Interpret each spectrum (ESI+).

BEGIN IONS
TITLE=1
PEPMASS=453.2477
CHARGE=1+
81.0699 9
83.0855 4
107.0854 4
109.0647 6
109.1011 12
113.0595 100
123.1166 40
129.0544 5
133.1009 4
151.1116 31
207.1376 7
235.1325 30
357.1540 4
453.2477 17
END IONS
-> Composition C24H37O8+; not identified further. Estimated probability 0.95. It comes off at 333 s.
Assigned peaks: 453.2477 C24H37O8+ precursor; 235.1325 C14H19O3+; 207.1376 C13H19O2+; 151.1116 C10H15O+; 133.1009 C10H13+; 129.0544 C6H9O3+; 123.1166 C9H15+; 113.0595 C6H9O2+; 109.1011 C8H13+; 109.0647 C7H9O+; 83.0855 C6H11+; 81.0699 C6H9+

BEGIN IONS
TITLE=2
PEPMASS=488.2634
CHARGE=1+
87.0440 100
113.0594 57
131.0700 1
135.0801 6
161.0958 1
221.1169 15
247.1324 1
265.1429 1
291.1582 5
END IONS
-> Likely formula C27H34O7 ([M+NH4]+, ion C27H38NO7+). Class: Benzene and substituted derivatives. Estimated probability 0.99. It comes off at 334 s.
Candidates for C27H34O7 [M+NH4]+, with the chance of each: C=C(C)C(=O)OCCOCCOc1ccc(C(C)(C)c2ccc(OCCOC(C)=O)cc2)cc1 (in silico) 0.23; other 0.77
Assigned peaks: 291.1582 C17H23O4+; 221.1169 C13H17O3+; 135.0801 C9H11O+; 113.0594 C6H9O2+; 87.0440 C4H7O2+

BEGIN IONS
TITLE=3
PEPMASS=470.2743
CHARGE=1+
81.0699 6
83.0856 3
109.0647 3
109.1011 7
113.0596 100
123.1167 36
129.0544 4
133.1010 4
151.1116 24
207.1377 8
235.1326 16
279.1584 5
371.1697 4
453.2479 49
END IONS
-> Likely formula C24H36O8 ([M+NH4]+, ion C24H40NO8+). Estimated probability 0.89. It comes off at 334 s.
Assigned peaks: 453.2479 C24H37O8+ (NH3 lost); 279.1584 C16H23O4+; 235.1326 C14H19O3+; 207.1377 C13H19O2+; 151.1116 C10H15O+; 123.1167 C9H15+; 113.0596 C6H9O2+; 109.1011 C8H13+; 81.0699 C6H9+

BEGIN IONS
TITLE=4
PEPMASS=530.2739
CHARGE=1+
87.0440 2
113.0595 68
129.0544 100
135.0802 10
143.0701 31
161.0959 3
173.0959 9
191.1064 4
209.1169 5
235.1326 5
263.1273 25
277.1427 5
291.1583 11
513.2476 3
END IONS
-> Likely formula C29H36O8 ([M+NH4]+, ion C29H40NO8+). Class: Benzene and substituted derivatives. Estimated probability 1.00. It comes off at 337 s.
Assigned peaks: 291.1583 C17H23O4+; 277.1427 C16H21O4+; 263.1273 C15H19O4+; 235.1326 C14H19O3+; 209.1169 C12H17O3+; 191.1064 C12H15O2+; 173.0959 C12H13O+; 143.0701 C7H11O3+; 135.0802 C9H11O+; 129.0544 C6H9O3+; 113.0595 C6H9O2+

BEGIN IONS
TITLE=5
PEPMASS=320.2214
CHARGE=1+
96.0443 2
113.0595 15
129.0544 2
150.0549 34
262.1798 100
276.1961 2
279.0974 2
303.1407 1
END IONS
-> Likely formula C19H29NO3 ([M+H]+, ion C19H30NO3+). Estimated probability 0.89. It comes off at 338 s.
Assigned peaks: 262.1798 C16H24NO2+ (C3H6O lost); 150.0549 C8H8NO2+; 113.0595 C6H9O2+

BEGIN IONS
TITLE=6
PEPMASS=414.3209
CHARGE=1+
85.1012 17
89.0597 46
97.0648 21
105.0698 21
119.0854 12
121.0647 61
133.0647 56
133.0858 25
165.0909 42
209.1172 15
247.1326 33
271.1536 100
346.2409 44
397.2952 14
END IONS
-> Composition C23H44NO5+; not identified further. Estimated probability 1.00. It comes off at 339 s.
Assigned peaks: 397.2952 C23H41O5+ (NH3 lost); 271.1536 C14H23O5+; 209.1172 C12H17O3+; 165.0909 C10H13O2+; 133.0647 C9H9O+; 121.0647 C8H9O+; 119.0854 C9H11+; 105.0698 C8H9+; 97.0648 C6H9O+; 85.1012 C6H13+

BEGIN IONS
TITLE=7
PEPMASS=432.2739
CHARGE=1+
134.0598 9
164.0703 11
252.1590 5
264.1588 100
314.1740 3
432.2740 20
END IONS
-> Composition C25H38NO5+; not identified further. Estimated probability 0.97. It comes off at 341 s.
Assigned peaks: 432.2740 C25H38NO5+ precursor; 264.1588 C15H22NO3+; 252.1590 C14H22NO3+; 164.0703 C9H10NO2+; 134.0598 C8H8NO+

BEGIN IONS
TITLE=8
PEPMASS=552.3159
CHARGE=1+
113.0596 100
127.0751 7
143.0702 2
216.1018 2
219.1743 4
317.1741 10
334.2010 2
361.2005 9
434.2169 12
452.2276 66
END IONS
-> Composition C29H46NO9+; not identified further. Estimated probability 0.95. It comes off at 344 s.
Assigned peaks: 452.2276 C23H34NO8+; 434.2169 C23H32NO7+; 361.2005 C21H29O5+; 317.1741 C19H25O4+; 127.0751 C7H11O2+; 113.0596 C6H9O2+

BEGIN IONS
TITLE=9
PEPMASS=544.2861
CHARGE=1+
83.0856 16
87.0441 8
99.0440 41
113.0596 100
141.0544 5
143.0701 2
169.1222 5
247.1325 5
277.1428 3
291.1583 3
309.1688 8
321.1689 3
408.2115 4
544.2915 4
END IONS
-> Likely formula C30H38O8 ([M+NH4]+, ion C30H42NO8+). Estimated probability 0.94. It comes off at 345 s.
Candidates for C30H38O8 [M+NH4]+, with the chance of each: C=CC(=O)OCCOCCOc1ccc(C(C)(C)c2ccc(OCCOCCOC(=O)C(=C)C)cc2)cc1 (in silico) 0.14; C=CC(=O)OCCCOCCOc1ccc(C(C)(C)c2ccc(OCCOCCOC(=O)C=C)cc2)cc1 (in silico) 0.04; other 0.82
Assigned peaks: 544.2915 C30H42NO8+ precursor; 309.1688 C17H25O5+; 247.1325 C15H19O3+; 169.1222 C10H17O2+; 141.0544 C7H9O3+; 113.0596 C6H9O2+; 99.0440 C5H7O2+; 87.0441 C4H7O2+; 83.0856 C6H11+

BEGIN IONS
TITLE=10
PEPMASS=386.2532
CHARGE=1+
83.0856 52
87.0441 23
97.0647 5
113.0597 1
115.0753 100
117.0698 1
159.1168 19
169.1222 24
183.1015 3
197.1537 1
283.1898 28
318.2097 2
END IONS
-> Composition C20H36NO6+; not identified further. Estimated probability 0.99. It comes off at 346 s.
Assigned peaks: 283.1898 C16H27O4+; 169.1222 C10H17O2+; 159.1168 C12H15+; 115.0753 C6H11O2+; 97.0647 C6H9O+; 87.0441 C4H7O2+; 83.0856 C6H11+

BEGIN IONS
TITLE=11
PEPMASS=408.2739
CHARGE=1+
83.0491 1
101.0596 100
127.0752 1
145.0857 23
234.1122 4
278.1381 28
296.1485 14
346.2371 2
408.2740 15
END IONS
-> Composition C23H38NO5+; not identified further. Estimated probability 0.99. It comes off at 348 s.
Assigned peaks: 408.2740 C23H38NO5+ precursor; 296.1485 C15H22NO5+; 278.1381 C15H20NO4+; 145.0857 C7H13O3+; 101.0596 C5H9O2+

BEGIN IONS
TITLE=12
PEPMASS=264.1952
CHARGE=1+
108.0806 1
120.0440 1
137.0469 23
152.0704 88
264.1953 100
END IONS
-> Likely formula C16H25NO2 ([M+H]+, ion C16H26NO2+). Class: Benzene and substituted derivatives. Estimated probability 0.99. It comes off at 349 s.
Candidates for C16H25NO2 [M+H]+, with the chance of each: 2-ethylhexyl 4-(methylamino)benzoate, CCCCC(CC)COC(=O)c1ccc(NC)cc1 0.30; octan-2-yl 4-(methylamino)benzoate, CCCCCCC(C)OC(=O)c1ccc(NC)cc1 0.08; other 0.62
Assigned peaks: 264.1953 C16H26NO2+ precursor; 152.0704 C8H10NO2+; 137.0469 C7H7NO2+•

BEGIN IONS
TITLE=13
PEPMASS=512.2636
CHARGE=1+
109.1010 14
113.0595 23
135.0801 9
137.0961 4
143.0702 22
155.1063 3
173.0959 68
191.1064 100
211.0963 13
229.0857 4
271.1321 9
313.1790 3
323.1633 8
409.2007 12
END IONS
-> Likely formula C29H34O7 ([M+NH4]+, ion C29H38NO7+). Estimated probability 0.96. It comes off at 352 s.
Assigned peaks: 409.2007 C25H29O5+; 323.1633 C21H23O3+; 271.1321 C17H19O3+; 229.0857 C14H13O3+; 211.0963 C11H15O4+; 191.1064 C12H15O2+; 173.0959 C12H13O+; 143.0702 C7H11O3+; 135.0801 C9H11O+; 113.0595 C6H9O2+; 109.1010 C8H13+

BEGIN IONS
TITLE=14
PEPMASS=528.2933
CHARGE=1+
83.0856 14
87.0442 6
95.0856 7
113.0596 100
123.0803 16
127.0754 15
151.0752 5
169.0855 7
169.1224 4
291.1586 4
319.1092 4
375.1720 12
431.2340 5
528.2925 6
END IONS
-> Likely formula C30H38O7 ([M+NH4]+, ion C30H42NO7+). Class: Benzene and substituted derivatives. Estimated probability 0.94. It comes off at 361 s.
Assigned peaks: 528.2925 C30H42NO7+ precursor; 169.1224 C10H17O2+; 169.0855 C9H13O3+; 151.0752 C9H11O2+; 127.0754 C7H11O2+; 123.0803 C8H11O+; 113.0596 C6H9O2+; 95.0856 C7H11+; 87.0442 C4H7O2+; 83.0856 C6H11+

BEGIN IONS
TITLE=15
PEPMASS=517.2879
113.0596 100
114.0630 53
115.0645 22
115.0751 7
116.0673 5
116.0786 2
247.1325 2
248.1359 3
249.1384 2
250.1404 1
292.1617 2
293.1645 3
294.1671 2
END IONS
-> Unknown. It comes off at 362 s.

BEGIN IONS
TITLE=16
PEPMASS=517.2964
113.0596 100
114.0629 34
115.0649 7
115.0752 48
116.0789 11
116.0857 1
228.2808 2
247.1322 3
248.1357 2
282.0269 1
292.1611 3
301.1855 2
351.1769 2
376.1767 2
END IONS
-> No confident match or formula. It comes off at 365 s.

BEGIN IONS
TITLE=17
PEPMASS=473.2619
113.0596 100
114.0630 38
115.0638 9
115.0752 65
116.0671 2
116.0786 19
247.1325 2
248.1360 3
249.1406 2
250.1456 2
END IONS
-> Unassigned. It comes off at 368 s.

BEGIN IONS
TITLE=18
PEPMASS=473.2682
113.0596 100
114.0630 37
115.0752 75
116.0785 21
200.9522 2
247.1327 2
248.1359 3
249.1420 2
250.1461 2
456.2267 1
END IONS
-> No annotation. It comes off at 368 s.

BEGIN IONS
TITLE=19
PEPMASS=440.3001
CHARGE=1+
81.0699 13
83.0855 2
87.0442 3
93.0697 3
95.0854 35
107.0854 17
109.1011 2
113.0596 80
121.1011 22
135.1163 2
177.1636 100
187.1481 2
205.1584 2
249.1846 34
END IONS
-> Ion formula probably C24H42NO6+. Estimated probability 0.81. It comes off at 376 s.
Assigned peaks: 249.1846 C16H25O2+; 177.1636 C13H21+; 121.1011 C9H13+; 113.0596 C6H9O2+; 107.0854 C8H11+; 95.0854 C7H11+; 81.0699 C6H9+

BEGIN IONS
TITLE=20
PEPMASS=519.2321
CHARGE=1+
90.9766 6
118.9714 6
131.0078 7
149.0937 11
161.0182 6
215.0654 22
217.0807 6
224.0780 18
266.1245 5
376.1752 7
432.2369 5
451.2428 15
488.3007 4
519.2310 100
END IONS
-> No confident match or formula. It comes off at 380 s.

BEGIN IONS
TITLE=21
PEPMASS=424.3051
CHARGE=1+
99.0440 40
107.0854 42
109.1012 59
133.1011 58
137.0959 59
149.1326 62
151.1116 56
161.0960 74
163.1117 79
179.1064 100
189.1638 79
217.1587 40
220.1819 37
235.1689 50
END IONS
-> Likely formula C24H38O5 ([M+NH4]+, ion C24H42NO5+). Estimated probability 0.97. It comes off at 381 s.
Assigned peaks: 235.1689 C15H23O2+; 220.1819 C15H24O+•; 217.1587 C15H21O+; 189.1638 C14H21+; 179.1064 C11H15O2+; 163.1117 C11H15O+; 161.0960 C11H13O+; 151.1116 C10H15O+; 149.1326 C11H17+; 137.0959 C9H13O+; 133.1011 C10H13+; 109.1012 C8H13+; 107.0854 C8H11+; 99.0440 C5H7O2+

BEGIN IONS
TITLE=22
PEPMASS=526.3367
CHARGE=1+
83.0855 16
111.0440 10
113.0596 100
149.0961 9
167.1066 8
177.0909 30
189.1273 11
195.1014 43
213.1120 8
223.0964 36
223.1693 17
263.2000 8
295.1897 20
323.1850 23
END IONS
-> Composition C28H48NO8+; not identified further. Class: Carboxylic acids and derivatives. Estimated probability 0.98. It comes off at 382 s.
Assigned peaks: 323.1850 C18H27O5+; 295.1897 C17H27O4+; 263.2000 C17H27O2+; 223.1693 C14H23O2+; 223.0964 C12H15O4+; 213.1120 C11H17O4+; 195.1014 C11H15O3+; 189.1273 C13H17O+; 177.0909 C11H13O2+; 167.1066 C10H15O2+; 149.0961 C10H13O+; 113.0596 C6H9O2+; 111.0440 C6H7O2+; 83.0855 C6H11+

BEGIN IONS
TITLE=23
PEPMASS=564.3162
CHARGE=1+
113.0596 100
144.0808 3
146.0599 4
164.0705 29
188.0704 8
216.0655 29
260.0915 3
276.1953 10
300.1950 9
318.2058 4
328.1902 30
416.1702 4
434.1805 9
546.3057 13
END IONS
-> Level 4: C30H46NO9+. It comes off at 384 s.
Assigned peaks: 546.3057 C30H44NO8+ (H2O lost); 434.1805 C22H28NO8+; 328.1902 C20H26NO3+; 300.1950 C19H26NO2+; 276.1953 C17H26NO2+; 216.0655 C12H10NO3+; 188.0704 C11H10NO2+; 164.0705 C9H10NO2+; 113.0596 C6H9O2+

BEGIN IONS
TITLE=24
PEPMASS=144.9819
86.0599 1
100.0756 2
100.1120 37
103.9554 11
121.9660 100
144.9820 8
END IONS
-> Unassigned. It comes off at 398 s.

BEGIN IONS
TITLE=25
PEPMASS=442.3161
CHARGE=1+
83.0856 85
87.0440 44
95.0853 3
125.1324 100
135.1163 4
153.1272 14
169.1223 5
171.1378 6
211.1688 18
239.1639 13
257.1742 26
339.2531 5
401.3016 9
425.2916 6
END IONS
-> Ion formula probably C24H44NO6+. Estimated probability 0.87. It comes off at 401 s.
Assigned peaks: 425.2916 C24H41O6+ (NH3 lost); 339.2531 C20H35O4+; 257.1742 C14H25O4+; 239.1639 C14H23O3+; 211.1688 C13H23O2+; 171.1378 C10H19O2+; 169.1223 C10H17O2+; 153.1272 C10H17O+; 125.1324 C9H17+; 87.0440 C4H7O2+; 83.0856 C6H11+

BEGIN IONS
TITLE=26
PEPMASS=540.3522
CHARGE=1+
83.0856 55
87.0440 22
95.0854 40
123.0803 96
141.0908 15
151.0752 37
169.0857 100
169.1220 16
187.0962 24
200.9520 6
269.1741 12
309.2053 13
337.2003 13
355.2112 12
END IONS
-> Composition C29H50NO8+; not identified further. Estimated probability 0.98. It comes off at 403 s.
Assigned peaks: 355.2112 C19H31O6+; 337.2003 C19H29O5+; 309.2053 C18H29O4+; 269.1741 C15H25O4+; 187.0962 C9H15O4+; 169.1220 C10H17O2+; 169.0857 C9H13O3+; 151.0752 C9H11O2+; 141.0908 C8H13O2+; 123.0803 C8H11O+; 95.0854 C7H11+; 87.0440 C4H7O2+; 83.0856 C6H11+

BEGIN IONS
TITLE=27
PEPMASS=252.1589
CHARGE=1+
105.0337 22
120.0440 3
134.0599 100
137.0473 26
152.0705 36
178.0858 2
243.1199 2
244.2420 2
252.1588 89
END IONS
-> Likely formula C14H21NO3 ([M+H]+, ion C14H22NO3+). Class: Benzene and substituted derivatives. Estimated probability 0.99. It comes off at 404 s.
Candidates for C14H21NO3 [M+H]+, with the chance of each: 2-butoxyethyl 4-(methylamino)benzoate, CCCCOCCOC(=O)c1ccc(NC)cc1 0.27; 2-(2-methylpropoxy)ethyl 4-(methylamino)benzoate, CNc1ccc(C(=O)OCCOCC(C)C)cc1 0.07; 2-[(2-methylpropan-2-yl)oxy]ethyl 4-(methylamino)benzoate, CNc1ccc(C(=O)OCCOC(C)(C)C)cc1 0.04; other 0.62
Assigned peaks: 252.1588 C14H22NO3+ precursor; 152.0705 C8H10NO2+; 137.0473 C7H7NO2+•; 134.0599 C8H8NO+; 105.0337 C7H5O+

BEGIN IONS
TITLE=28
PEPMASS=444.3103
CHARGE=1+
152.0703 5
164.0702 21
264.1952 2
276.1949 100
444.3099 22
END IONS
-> Composition C27H42NO4+; not identified further. Estimated probability 0.97. It comes off at 404 s.
Assigned peaks: 444.3099 C27H42NO4+ precursor; 276.1949 C17H26NO2+; 164.0702 C9H10NO2+; 152.0703 C8H10NO2+

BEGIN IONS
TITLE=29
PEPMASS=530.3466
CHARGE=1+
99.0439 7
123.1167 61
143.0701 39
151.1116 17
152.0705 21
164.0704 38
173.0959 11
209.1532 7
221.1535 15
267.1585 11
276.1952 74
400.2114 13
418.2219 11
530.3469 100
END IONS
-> Composition C31H48NO6+; not identified further. Estimated probability 0.94. It comes off at 406 s.
Assigned peaks: 530.3469 C31H48NO6+ precursor; 418.2219 C23H32NO6+; 400.2114 C23H30NO5+; 276.1952 C17H26NO2+; 267.1585 C15H23O4+; 221.1535 C14H21O2+; 209.1532 C13H21O2+; 173.0959 C12H13O+; 164.0704 C9H10NO2+; 152.0705 C8H10NO2+; 151.1116 C10H15O+; 143.0701 C7H11O3+; 123.1167 C9H15+; 99.0439 C5H7O2+

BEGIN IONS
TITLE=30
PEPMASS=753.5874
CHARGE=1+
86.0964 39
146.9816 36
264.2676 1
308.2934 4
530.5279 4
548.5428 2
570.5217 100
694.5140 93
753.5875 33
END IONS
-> Lipid SM 36:1;O2 (C41H83N2O6P, [M+Na]+); chains and positions are not fixed. Estimated probability 0.98. It comes off at 428 s.
Assigned peaks: 753.5875 C41H83N2NaO6P+ precursor; 694.5140 C38H74NNaO6P+ (C3H9N lost); 146.9816 C2H5NaO4P+; 86.0964 C5H12N+

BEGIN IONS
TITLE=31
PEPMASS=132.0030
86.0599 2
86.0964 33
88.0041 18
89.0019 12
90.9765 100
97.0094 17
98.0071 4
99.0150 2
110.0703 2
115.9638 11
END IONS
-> No confident match or formula. It comes off at 429 s.

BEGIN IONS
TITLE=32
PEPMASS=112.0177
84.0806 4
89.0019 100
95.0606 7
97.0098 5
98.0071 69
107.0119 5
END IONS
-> Unknown. It comes off at 462 s.

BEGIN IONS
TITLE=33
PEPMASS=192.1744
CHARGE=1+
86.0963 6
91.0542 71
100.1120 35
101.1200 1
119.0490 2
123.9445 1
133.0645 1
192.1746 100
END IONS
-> Composition C13H22N+; not identified further. Class: Benzene and substituted derivatives. Estimated probability 1.00. It comes off at 553 s.
Assigned peaks: 192.1746 C13H22N+ precursor; 100.1120 C6H14N+ (C7H8 lost); 91.0542 C7H7+; 86.0963 C5H12N+

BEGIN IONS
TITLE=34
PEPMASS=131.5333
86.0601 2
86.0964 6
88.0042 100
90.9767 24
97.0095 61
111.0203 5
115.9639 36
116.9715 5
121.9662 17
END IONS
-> Unassigned. It comes off at 553 s.

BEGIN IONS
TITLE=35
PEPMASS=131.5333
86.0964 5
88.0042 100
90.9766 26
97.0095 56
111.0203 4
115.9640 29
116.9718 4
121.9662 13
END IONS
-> No confident match or formula. It comes off at 568 s.

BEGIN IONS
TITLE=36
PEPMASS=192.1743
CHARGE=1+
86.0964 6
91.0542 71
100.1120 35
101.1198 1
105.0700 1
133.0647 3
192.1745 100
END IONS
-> Composition C13H22N+; not identified further. Estimated probability 1.00. It comes off at 583 s.
Assigned peaks: 192.1745 C13H22N+ precursor; 100.1120 C6H14N+ (C7H8 lost); 91.0542 C7H7+; 86.0964 C5H12N+

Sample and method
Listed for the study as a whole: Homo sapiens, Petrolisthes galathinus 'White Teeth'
Mass spectrometer: Q Exactive
Study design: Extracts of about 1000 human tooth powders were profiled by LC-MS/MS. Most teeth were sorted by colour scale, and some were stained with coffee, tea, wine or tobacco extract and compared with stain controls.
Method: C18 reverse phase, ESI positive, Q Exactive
Extract: methanol-water (1:1)
Dataset: phase2 1000 teeth
Keywords: Teeth, Stains
